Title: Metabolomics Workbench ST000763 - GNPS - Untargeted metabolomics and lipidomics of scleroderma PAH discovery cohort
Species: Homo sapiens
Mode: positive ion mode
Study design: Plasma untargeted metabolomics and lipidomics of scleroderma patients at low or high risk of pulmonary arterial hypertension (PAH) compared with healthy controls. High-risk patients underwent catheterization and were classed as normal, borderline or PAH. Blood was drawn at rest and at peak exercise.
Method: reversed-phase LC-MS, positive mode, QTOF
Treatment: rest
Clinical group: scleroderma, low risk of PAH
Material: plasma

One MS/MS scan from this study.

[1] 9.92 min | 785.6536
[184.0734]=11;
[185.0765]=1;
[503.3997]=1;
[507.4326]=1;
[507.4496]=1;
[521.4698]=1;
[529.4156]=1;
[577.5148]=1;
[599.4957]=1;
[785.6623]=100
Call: SM 40:2;O2, C45H89N2O6P, [M+H]+; sphingomyelin by its class-specific fragments.
Assigned peaks: 785.6623 = precursor | 599.4957 = C34H68N2O4P+ (loss of C11H22O2) | 529.4156 = C29H58N2O4P+ | 503.3997 = C27H56N2O4P+ | 184.0734 = C5H15NO4P+
